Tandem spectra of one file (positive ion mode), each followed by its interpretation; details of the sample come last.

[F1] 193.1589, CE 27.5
strong (>30%): 67.055 [C5H7+ loss of C8H14O] 81.071 [C6H9+ loss of C7H12O] 95.086 [C7H11+ loss of C6H10O] 105.070 [C8H9+ loss of C5H12O] 107.086 [C8H11+ loss of C5H10O] 109.102 [C8H13+ loss of C5H8O] 119.086 [C9H11+ loss of C4H10O] 121.101 [C9H13+ loss of C4H8O] 123.081 [C8H11O+ loss of C5H10] 133.101 [C10H13+ loss of C3H8O] 135.117 [C10H15+ loss of C3H6O] 137.096 [C9H13O+ loss of C4H8] 175.148 [C13H19+ loss of H2O] 193.159 [C13H21O+ precursor]
medium (5-30%): 55.055 [C4H7+ loss of C9H14O] 57.071 [C4H9+ loss of C9H12O] 69.034 [C4H5O+ loss of C9H16] 69.071 [C5H9+ loss of C8H12O] 79.055 [C6H7+ loss of C7H14O] 83.050 [C5H7O+ loss of C8H14] 83.086 [C6H11+ loss of C7H10O] 85.065 [C5H9O+ loss of C8H12] 91.055 [C7H7+ loss of C6H14O] 93.070 [C7H9+ loss of C6H12O] 95.050 [C6H7O+ loss of C7H14] 97.065 [C6H9O+ loss of C7H12] 109.065 [C7H9O+ loss of C6H12] 111.081 [C7H11O+ loss of C6H10] 123.117 [C9H15+ loss of C4H6O] 133.065 147.117 [C11H15+ loss of C2H6O] 149.133 [C11H17+ loss of C2H4O] 151.112 [C10H15O+ loss of C3H6] 151.148 [C11H19+ loss of C2H2O] 160.051 161.054
ID: Ion formula C13H21O+; adduct and structure open.
Ranked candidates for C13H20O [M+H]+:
- Ionone, CC(=O)C=CC1C(C)=CCCC1(C)C, p=12%
- something else, p=88%

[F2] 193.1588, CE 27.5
strong (>30%): 95.050 [C6H7O+ loss of C7H14] 109.065 [C7H9O+ loss of C6H12] 135.117 [C10H15+ loss of C3H6O] 175.148 [C13H19+ loss of H2O] 193.159 [C13H21O+ precursor]
medium (5-30%): 55.055 [C4H7+ loss of C9H14O] 67.055 [C5H7+ loss of C8H14O] 69.071 [C5H9+ loss of C8H12O] 71.050 [C4H7O+ loss of C9H14] 79.055 [C6H7+ loss of C7H14O] 81.071 [C6H9+ loss of C7H12O] 85.065 [C5H9O+ loss of C8H12] 91.055 [C7H7+ loss of C6H14O] 93.071 [C7H9+ loss of C6H12O] 95.086 [C7H11+ loss of C6H10O] 97.102 [C7H13+ loss of C6H8O] 105.070 [C8H9+ loss of C5H12O] 107.086 [C8H11+ loss of C5H10O] 109.102 [C8H13+ loss of C5H8O] 111.081 [C7H11O+ loss of C6H10] 119.086 [C9H11+ loss of C4H10O] 121.101 [C9H13+ loss of C4H8O] 123.081 [C8H11O+ loss of C5H10] 123.117 [C9H15+ loss of C4H6O] 133.101 [C10H13+ loss of C3H8O] 137.096 [C9H13O+ loss of C4H8] 147.117 [C11H15+ loss of C2H6O] 149.133 [C11H17+ loss of C2H4O]
weak (<5%): 57.071 83.086 [C6H11+ loss of C7H10O] 97.065 99.081 [C6H11O+ loss of C7H10] 111.117 151.112 [C10H15O+ loss of C3H6] 161.054 165.055
ID: Ion formula C13H21O+; adduct and structure open.
Ranked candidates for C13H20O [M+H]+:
- Ionone, CC(=O)C=CC1C(C)=CCCC1(C)C, p=39%
- pseudoionone, CC(=O)C=CC=C(C)CCC=C(C)C, p=10%
- 7-methyl-4-propan-2-yl-1,3,3a,4,5,7a-hexahydroinden-2-one, CC1=CCC(C(C)C)C2CC(=O)CC12, p=4%
- something else, p=47%

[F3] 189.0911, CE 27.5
strong (>30%): 160.052 [C10H8O2+•] 161.060 [C10H9O2+ loss of C2H4] 189.091 [C12H13O2+ precursor]
medium (5-30%): 91.055 [C7H7+ loss of C5H6O2] 105.070 [C8H9+ loss of C4H4O2] 115.055 [C9H7+ loss of C3H6O2] 119.086 [C9H11+ loss of C3H2O2] 128.062 133.065 [C9H9O+ loss of C3H4O] 143.086 [C11H11+ loss of CH2O2] 171.081 [C12H11O+ loss of H2O]
weak (<5%): 117.070 132.057 133.101 143.049 147.044 161.096 171.117 174.069
ID: Ion formula C12H13O2+; adduct and structure open.

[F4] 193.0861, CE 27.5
strong (>30%): 79.055 [C6H7+ loss of C5H6O3] 103.055 [C8H7+ loss of C3H6O3] 105.070 [C8H9+ loss of C3H4O3] 118.042 [C8H6O+•] 133.065 [C9H9O+ loss of C2H4O2] 150.068 [C9H10O2+•] 161.055 165.091 [C10H13O2+ loss of CO] 193.086 [C11H13O3+ precursor]
medium (5-30%): 55.019 [C3H3O+ loss of C8H10O2] 81.034 [C5H5O+ loss of C6H8O2] 91.055 [C7H7+ loss of C4H6O3] 93.070 [C7H9+ loss of C4H4O3] 95.050 [C6H7O+ loss of C5H6O2] 104.062 107.050 [C7H7O+ loss of C4H6O2] 115.055 [C9H7+ loss of C2H6O3] 119.049 [C8H7O+ loss of C3H6O2] 120.057 121.065 [C8H9O+ loss of C3H4O2] 122.073 [C8H10O+•] 124.052 132.057 135.044 [C8H7O2+ loss of C3H6O] 135.081 [C9H11O+ loss of C2H2O2] 137.060 [C8H9O2+ loss of C3H4O] 147.044 [C9H7O2+ loss of C2H6O] 148.052 149.060 [C9H9O2+ loss of C2H4O] 160.051 178.063
weak (<5%): 53.039 [C4H5+ loss of C7H8O3] 90.047 109.066 [C7H9O+ loss of C4H4O2] 131.049 [C9H7O+ loss of C2H6O2] 134.073
ID: Ion formula C11H13O3+; adduct and structure open.

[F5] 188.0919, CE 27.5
strong (>30%): 84.045 [C4H6NO+ loss of C4H8O3]
medium (5-30%): 61.029 [C2H5O2+ loss of C6H9NO2] 85.029 [C4H5O2+ loss of C4H9NO2] 87.045 [C4H7O2+ loss of C4H7NO2] 128.071 [C6H10NO2+ loss of C2H4O2] 188.092 [C8H14NO4+ precursor]
weak (<5%): 56.050 59.050 70.030 71.050 82.066 [C5H8N+ loss of C3H6O4] 83.050 [C5H7O+ loss of C3H7NO3] 100.076 105.070 110.061 126.055 [C6H8NO2+ loss of C2H6O2] 146.060 156.094 161.060
ID: Ion formula C8H14NO4+; adduct and structure open. Likely class: Organooxygen compounds.

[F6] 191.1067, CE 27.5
strong (>30%): 103.055 [C8H7+ loss of C4H8O2] 131.049 [C9H7O+ loss of C3H8O] 149.060 [C9H9O2+ loss of C3H6] 160.051 191.107 [C12H15O2+ precursor]
medium (5-30%): 67.055 [C5H7+ loss of C7H8O2] 69.071 [C5H9+ loss of C7H6O2] 79.055 [C6H7+ loss of C6H8O2] 81.071 [C6H9+ loss of C6H6O2] 91.055 [C7H7+ loss of C5H8O2] 93.070 [C7H9+ loss of C5H6O2] 95.086 [C7H11+ loss of C5H4O2] 105.070 [C8H9+ loss of C4H6O2] 107.086 [C8H11+ loss of C4H4O2] 109.065 [C7H9O+ loss of C5H6O] 109.102 [C8H13+ loss of C4H2O2] 117.070 [C9H9+ loss of C3H6O2] 121.102 [C9H13+ loss of C3H2O2] 123.044 [C7H7O2+ loss of C5H8] 131.086 [C10H11+ loss of C2H4O2] 133.101 [C10H13+ loss of C2H2O2] 135.081 [C9H11O+ loss of C3H4O] 135.117 [C10H15+ loss of C2O2] 145.065 [C10H9O+ loss of C2H6O] 145.101 [C11H13+ loss of CH2O2] 158.073 173.096 [C12H13O+ loss of H2O] 173.133
weak (<5%): 69.034 [C4H5O+ loss of C8H10O] 107.050 [C7H7O+ loss of C5H8O] 119.086 [C9H11+ loss of C3H4O2] 121.065 [C8H9O+ loss of C4H6O] 144.057 147.117 [C11H15+ loss of CO2] 149.096 [C10H13O+ loss of C2H2O] 149.133
ID: Ion formula C12H15O2+; adduct and structure open.

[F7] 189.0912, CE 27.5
strong (>30%): 160.052 [C10H8O2+•] 161.060 [C10H9O2+ loss of C2H4] 189.091 [C12H13O2+ precursor]
medium (5-30%): 81.071 [C6H9+ loss of C6H4O2] 91.055 [C7H7+ loss of C5H6O2] 105.070 [C8H9+ loss of C4H4O2] 115.055 [C9H7+ loss of C3H6O2] 119.086 [C9H11+ loss of C3H2O2] 128.062 [C10H8+•] 129.070 [C10H9+ loss of C2H4O2] 133.065 [C9H9O+ loss of C3H4O] 133.101 [C10H13+ loss of C2O2] 143.086 [C11H11+ loss of CH2O2] 147.117 161.096 [C11H13O+ loss of CO] 171.081 [C12H11O+ loss of H2O] 171.117 174.068
weak (<5%): 79.055 95.086 103.055 105.034 107.086 117.071 [C9H9+ loss of C3H4O2] 131.086 132.058 143.049 145.102 [C11H13+ loss of CO2] 147.044 147.080 156.094 157.065 161.133
ID: Ion formula C12H13O2+; adduct and structure open.

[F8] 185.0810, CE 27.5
strong (>30%): 125.060 [C7H9O2+ loss of C2H4O2] 153.055 [C8H9O3+ loss of CH4O] 154.063 [C8H10O3+•]
medium (5-30%): 95.013 [C5H3O2+ loss of C4H10O2] 110.037 [C6H6O2+•] 111.045 [C6H7O2+ loss of C3H6O2] 139.039 [C7H7O3+ loss of C2H6O] 170.058 185.081 [C9H13O4+ precursor]
weak (<5%): 67.055 [C5H7+ loss of C4H6O4] 68.998 [C3HO2+ loss of C6H12O2] 70.036 70.066 82.042 95.050 [C6H7O+ loss of C3H6O3] 123.044 [C7H7O2+ loss of C2H6O2] 127.039 [C6H7O3+ loss of C3H6O] 155.034 [C7H7O4+ loss of C2H6] 155.069
ID: [M+H]+, C9H12O4, c1(OC)cc(O)cc(OC)c1OC, 3,4,5-Trimethoxyphenol [level 2]. (Benzenoids / Phenols).

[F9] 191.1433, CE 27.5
strong (>30%): 105.070 [C8H9+ loss of C5H10O] 107.086 [C8H11+ loss of C5H8O] 109.065 [C7H9O+ loss of C6H10] 109.102 [C8H13+ loss of C5H6O] 121.102 [C9H13+ loss of C4H6O] 131.086 [C10H11+ loss of C3H8O] 133.101 [C10H13+ loss of C3H6O] 135.081 [C9H11O+ loss of C4H8] 160.051 173.133 [C13H17+ loss of H2O] 191.143 [C13H19O+ precursor]
medium (5-30%): 55.055 [C4H7+ loss of C9H12O] 67.055 [C5H7+ loss of C8H12O] 69.034 [C4H5O+ loss of C9H14] 69.071 [C5H9+ loss of C8H10O] 71.050 [C4H7O+ loss of C9H12] 79.055 [C6H7+ loss of C7H12O] 81.071 [C6H9+ loss of C7H10O] 85.066 [C5H9O+ loss of C8H10] 91.055 [C7H7+ loss of C6H12O] 93.071 [C7H9+ loss of C6H10O] 95.050 [C6H7O+ loss of C7H12] 95.086 [C7H11+ loss of C6H8O] 97.065 [C6H9O+ loss of C7H10] 119.086 [C9H11+ loss of C4H8O] 121.065 [C8H9O+ loss of C5H10] 123.080 [C8H11O+ loss of C5H8] 145.101 [C11H13+ loss of C2H6O] 147.117 [C11H15+ loss of C2H4O] 149.096 [C10H13O+ loss of C3H6] 149.132 [C11H17+ loss of C2H2O] 158.109 [C12H14+•]
weak (<5%): 117.070 [C9H9+ loss of C4H10O] 129.070 [C10H9+ loss of C3H10O] 137.096 [C9H13O+ loss of C4H6] 143.085 [C11H11+ loss of C2H8O]
ID: Ion formula C13H19O+; adduct and structure open.
Ranked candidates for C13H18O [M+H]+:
- 4-(2,6,6-trimethylcyclohex-2-en-1-ylidene)but-3-en-2-one, CC(=O)C=C=C1C(C)=CCCC1(C)C, p=25%
- 4-(6,6-dimethyl-2-bicyclo[3.1.1]hept-2-enyl)but-3-en-2-one, CC(=O)C=CC1=CCC2CC1C2(C)C, p=7%
- 6,10-dimethylundeca-3,5,7,9-tetraen-2-one, CC(=O)C=CC=C(C)C=CC=C(C)C, p=4%
- CC(=O)C=CC1=C(C)CC2C1C2(C)C, p=4%
- something else, p=60%

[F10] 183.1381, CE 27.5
strong (>30%): 81.071 [C6H9+ loss of C5H10O2] 105.070 [C8H9+ loss of C3H10O2] 121.101 [C9H13+ loss of C2H6O2] 123.117 [C9H15+ loss of C2H4O2] 147.117 [C11H15+ loss of 2 H2O] 165.128 [C11H17O+ loss of H2O]
medium (5-30%): 55.055 [C4H7+ loss of C7H12O2] 67.055 [C5H7+ loss of C6H12O2] 69.071 [C5H9+ loss of C6H10O2] 71.050 [C4H7O+ loss of C7H12O] 79.055 [C6H7+ loss of C5H12O2] 83.086 [C6H11+ loss of C5H8O2] 85.065 [C5H9O+ loss of C6H10O] 91.055 [C7H7+ loss of C4H12O2] 93.071 [C7H9+ loss of C4H10O2] 95.050 [C6H7O+ loss of C5H12O] 95.086 [C7H11+ loss of C4H8O2] 97.065 [C6H9O+ loss of C5H10O] 98.985 105.034 107.086 [C8H11+ loss of C3H8O2] 109.065 [C7H9O+ loss of C4H10O] 119.086 [C9H11+ loss of C2H8O2] 141.070 155.086
weak (<5%): 55.019 [C3H3O+ loss of C8H16O] 57.034 [C3H5O+ loss of C8H14O] 71.026 83.050 [C5H7O+ loss of C6H12O] 99.081 [C6H11O+ loss of C5H8O] 109.101 111.081 [C7H11O+ loss of C4H8O] 117.070 [C9H9+ loss of C2H10O2] 123.044 123.081 [C8H11O+ loss of C3H8O] 129.070
ID: Ion formula C11H19O2+; adduct and structure open.
Ranked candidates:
- 6-(3-hexenyl)tetrahydro-2H-pyran-2-one, CCC=CCCC1CCCC(=O)O1 as [M+H]+, p=11%
- CC(O)CCCCCC1CCC(=O)O1 as [M+H-H2O]+ (in silico), p=8%
- 4-Hydroxy-4-methyl-7-decenoic acid gamma-lactone, CCC=CCCC1(C)CCC(=O)O1 as [M+H]+, p=3%
- something else, p=78%

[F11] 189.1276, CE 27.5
strong (>30%): 156.094 [C12H12+•] 171.117 [C13H15+ loss of H2O] 189.128 [C13H17O+ precursor]
medium (5-30%): 69.034 [C4H5O+ loss of C9H12] 91.055 [C7H7+ loss of C6H10O] 105.070 [C8H9+ loss of C5H8O] 117.070 [C9H9+ loss of C4H8O] 119.086 [C9H11+ loss of C4H6O] 128.062 131.086 [C10H11+ loss of C3H6O] 133.101 [C10H13+ loss of C3H4O] 141.070 [C11H9+ loss of C2H8O] 143.086 [C11H11+ loss of C2H6O] 145.101 [C11H13+ loss of C2H4O] 147.117 [C11H15+ loss of C2H2O] 159.081 [C11H11O+ loss of C2H6] 159.117 [C12H15+ loss of CH2O] 161.096 [C11H13O+ loss of C2H4] 174.104 [C12H14O+•]
weak (<5%): 58.980 60.940 95.049 106.094 107.086 129.071 [C10H9+ loss of C3H8O] 130.078 144.094 147.081 [C10H11O+ loss of C3H6] 155.086 161.060 161.133 172.120
ID: Ion formula C13H17O+; adduct and structure open.

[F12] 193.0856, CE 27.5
strong (>30%): 79.055 [C6H7+ loss of C5H6O3] 81.034 [C5H5O+ loss of C6H8O2] 91.055 [C7H7+ loss of C4H6O3] 95.050 [C6H7O+ loss of C5H6O2] 103.055 [C8H7+ loss of C3H6O3] 105.070 [C8H9+ loss of C3H4O3] 118.042 [C8H6O+•] 133.065 [C9H9O+ loss of C2H4O2] 133.101 161.056 193.086 [C11H13O3+ precursor]
medium (5-30%): 55.055 [C4H7+ loss of C7H6O3] 57.034 [C3H5O+ loss of C8H8O2] 67.055 [C5H7+ loss of C6H6O3] 71.050 [C4H7O+ loss of C7H6O2] 81.071 [C6H9+ loss of C5H4O3] 93.071 [C7H9+ loss of C4H4O3] 107.050 [C7H7O+ loss of C4H6O2] 107.086 [C8H11+ loss of C3H2O3] 109.029 [C6H5O2+ loss of C5H8O] 109.065 [C7H9O+ loss of C4H4O2] 115.055 [C9H7+ loss of C2H6O3] 119.050 [C8H7O+ loss of C3H6O2] 119.086 [C9H11+ loss of C2H2O3] 121.065 [C8H9O+ loss of C3H4O2] 124.052 [C7H8O2+•] 129.070 [C10H9+ loss of CH2O2 + H2O] 131.086 [C10H11+ loss of CH2O3] 135.045 [C8H7O2+ loss of C3H6O] 135.081 [C9H11O+ loss of C2H2O2] 147.117 150.068 [C9H10O2+•] 151.039 [C8H7O3+ loss of C3H6] 157.101 165.091 [C10H13O2+ loss of CO] 175.112
ID: Ion formula C11H13O3+; adduct and structure open.

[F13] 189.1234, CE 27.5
strong (>30%): 60.082 [C3H10N+ loss of C5H7NO3] 70.066 [C4H8N+ loss of C4H9NO3] 84.081 [C5H10N+ loss of C3H7NO3] 130.050 [C5H8NO3+ loss of C3H9N]
medium (5-30%): 74.072 84.045 [C4H6NO+ loss of C4H11NO2] 85.029 [C4H5O2+ loss of C4H12N2O] 102.055 [C4H8NO2+ loss of C4H9NO] 116.071 [C5H10NO2+ loss of C3H7NO] 130.087 [C6H12NO2+ loss of C2H5NO]
weak (<5%): 57.046 72.082 115.087 119.019 144.113 158.093
ID: Ion formula C8H17N2O3+; adduct and structure open.
Ranked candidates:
- DIBOA tetrahexose, C[N+](C)(C)C(CCC(N)=O)C(=O)[O-] as [M]+, p=30%
- C[N+](C)(C)CC(CC(N)=O)C(=O)O as [M]+ (in silico), p=4%
- something else, p=66%

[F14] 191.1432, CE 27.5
strong (>30%): 133.101 [C10H13+ loss of C3H6O]
medium (5-30%): 69.034 [C4H5O+ loss of C9H14] 79.055 [C6H7+ loss of C7H12O] 81.071 [C6H9+ loss of C7H10O] 91.055 [C7H7+ loss of C6H12O] 93.071 [C7H9+ loss of C6H10O] 105.070 [C8H9+ loss of C5H10O] 107.050 [C7H7O+ loss of C6H12] 107.086 [C8H11+ loss of C5H8O] 109.101 [C8H13+ loss of C5H6O] 119.086 [C9H11+ loss of C4H8O] 121.102 [C9H13+ loss of C4H6O] 131.086 [C10H11+ loss of C3H8O] 135.081 [C9H11O+ loss of C4H8] 137.096 [C9H13O+ loss of C4H6] 145.101 [C11H13+ loss of C2H6O] 149.133 [C11H17+ loss of C2H2O] 158.110 173.133 [C13H17+ loss of H2O] 191.143 [C13H19O+ precursor]
weak (<5%): 55.055 [C4H7+ loss of C9H12O] 67.055 [C5H7+ loss of C8H12O] 69.071 [C5H9+ loss of C8H10O] 83.050 95.050 95.086 [C7H11+ loss of C6H8O] 117.070 121.065 122.073 123.081 135.117 143.086 147.117 149.096 160.051 163.149
ID: Ion formula C13H19O+; adduct and structure open.

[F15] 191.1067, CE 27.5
strong (>30%): 103.055 [C8H7+ loss of C4H8O2] 131.049 [C9H7O+ loss of C3H8O] 149.060 [C9H9O2+ loss of C3H6] 160.051 191.107 [C12H15O2+ precursor]
medium (5-30%): 67.055 [C5H7+ loss of C7H8O2] 69.071 [C5H9+ loss of C7H6O2] 79.055 [C6H7+ loss of C6H8O2] 81.071 [C6H9+ loss of C6H6O2] 91.055 [C7H7+ loss of C5H8O2] 93.070 [C7H9+ loss of C5H6O2] 95.086 [C7H11+ loss of C5H4O2] 105.070 [C8H9+ loss of C4H6O2] 107.086 [C8H11+ loss of C4H4O2] 109.065 [C7H9O+ loss of C5H6O] 109.102 [C8H13+ loss of C4H2O2] 117.070 [C9H9+ loss of C3H6O2] 121.102 [C9H13+ loss of C3H2O2] 123.044 [C7H7O2+ loss of C5H8] 131.086 [C10H11+ loss of C2H4O2] 133.101 [C10H13+ loss of C2H2O2] 135.081 [C9H11O+ loss of C3H4O] 135.117 [C10H15+ loss of C2O2] 145.065 [C10H9O+ loss of C2H6O] 145.101 [C11H13+ loss of CH2O2] 158.073 173.096 [C12H13O+ loss of H2O] 173.133
weak (<5%): 69.034 [C4H5O+ loss of C8H10O] 107.050 [C7H7O+ loss of C5H8O] 119.086 [C9H11+ loss of C3H4O2] 121.065 [C8H9O+ loss of C4H6O] 144.057 147.117 [C11H15+ loss of CO2] 149.096 [C10H13O+ loss of C2H2O] 149.133
ID: Ion formula C12H15O2+; adduct and structure open.

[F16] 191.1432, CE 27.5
strong (>30%): 105.070 [C8H9+ loss of C5H10O] 107.086 [C8H11+ loss of C5H8O] 131.086 [C10H11+ loss of C3H8O] 133.101 [C10H13+ loss of C3H6O] 173.133 [C13H17+ loss of H2O] 191.143 [C13H19O+ precursor]
medium (5-30%): 67.055 [C5H7+ loss of C8H12O] 69.071 [C5H9+ loss of C8H10O] 79.055 [C6H7+ loss of C7H12O] 81.071 [C6H9+ loss of C7H10O] 91.055 [C7H7+ loss of C6H12O] 93.071 [C7H9+ loss of C6H10O] 95.086 [C7H11+ loss of C6H8O] 97.065 [C6H9O+ loss of C7H10] 109.065 [C7H9O+ loss of C6H10] 109.102 [C8H13+ loss of C5H6O] 117.070 [C9H9+ loss of C4H10O] 119.086 [C9H11+ loss of C4H8O] 121.065 [C8H9O+ loss of C5H10] 121.102 [C9H13+ loss of C4H6O] 123.081 [C8H11O+ loss of C5H8] 135.081 [C9H11O+ loss of C4H8] 135.117 [C10H15+ loss of C3H4O] 143.085 [C11H11+ loss of C2H8O] 145.101 [C11H13+ loss of C2H6O] 147.117 [C11H15+ loss of C2H4O] 149.097 [C10H13O+ loss of C3H6] 149.133 [C11H17+ loss of C2H2O] 158.109 [C12H14+•]
weak (<5%): 55.055 [C4H7+ loss of C9H12O] 71.050 [C4H7O+ loss of C9H12] 95.050 [C6H7O+ loss of C7H12] 123.117 144.093 160.050 163.148 [C12H19+ loss of CO]
ID: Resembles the [M+H-2H2O]+ spectrum of Dihydrojasmonic Acid (CCCCCC1C(=O)CCC1CC(=O)O, m/z 177.1274); the precursor differs by +CH2. That gives C13H19O+. Likely change: one more CH2 (methylated form or homolog). Treat the relationship as a lead only.

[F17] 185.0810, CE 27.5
strong (>30%): 125.060 [C7H9O2+ loss of C2H4O2] 153.055 [C8H9O3+ loss of CH4O] 154.063 [C8H10O3+•]
medium (5-30%): 95.013 [C5H3O2+ loss of C4H10O2] 110.037 [C6H6O2+•] 111.045 [C6H7O2+ loss of C3H6O2] 127.039 [C6H7O3+ loss of C3H6O] 139.039 [C7H7O3+ loss of C2H6O] 170.058 185.081 [C9H13O4+ precursor]
weak (<5%): 59.050 67.055 [C5H7+ loss of C4H6O4] 71.050 82.042 95.050 [C6H7O+ loss of C3H6O3] 97.065 155.034 [C7H7O4+ loss of C2H6]
ID: [M+H]+ of 3,4,5-Trimethoxyphenol (C9H12O4); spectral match. COc1cc(O)cc(OC)c1OC No standard was run, so an isomer is possible.

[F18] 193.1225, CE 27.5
strong (>30%): 67.055 [C5H7+ loss of C7H10O2] 79.055 [C6H7+ loss of C6H10O2] 81.071 [C6H9+ loss of C6H8O2] 91.055 [C7H7+ loss of C5H10O2] 105.070 [C8H9+ loss of C4H8O2] 119.086 [C9H11+ loss of C3H6O2] 133.101 [C10H13+ loss of C2H4O2] 147.117 [C11H15+ loss of CH2O2] 157.101 [C12H13+ loss of 2 H2O] 175.112 [C12H15O+ loss of H2O] 193.123 [C12H17O2+ precursor]
medium (5-30%): 55.019 [C3H3O+ loss of C9H14O] 55.055 [C4H7+ loss of C8H10O2] 57.034 [C3H5O+ loss of C9H12O] 69.034 [C4H5O+ loss of C8H12O] 69.071 [C5H9+ loss of C7H8O2] 81.034 [C5H5O+ loss of C7H12O] 83.050 [C5H7O+ loss of C7H10O] 93.071 [C7H9+ loss of C5H8O2] 95.050 [C6H7O+ loss of C6H10O] 95.086 [C7H11+ loss of C5H6O2] 97.065 [C6H9O+ loss of C6H8O] 107.050 [C7H7O+ loss of C5H10O] 107.086 [C8H11+ loss of C4H6O2] 109.065 [C7H9O+ loss of C5H8O] 109.101 [C8H13+ loss of C4H4O2] 121.102 [C9H13+ loss of C3H4O2] 129.070 [C10H9+ loss of C2H8O2] 131.086 [C10H11+ loss of C2H6O2] 133.065 [C9H9O+ loss of C3H8O] 142.078 147.081 [C10H11O+ loss of C2H6O] 149.024 149.096 [C10H13O+ loss of C2H4O] 161.053 165.128 [C11H17O+ loss of CO]
ID: Ion formula C12H17O2+; adduct and structure open.

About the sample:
Organism listed for the study: Saraca dives
Acquired on: Q Exactive
Title: Reference metabolome of Saraca dives, several tissues, redundant spectra removed
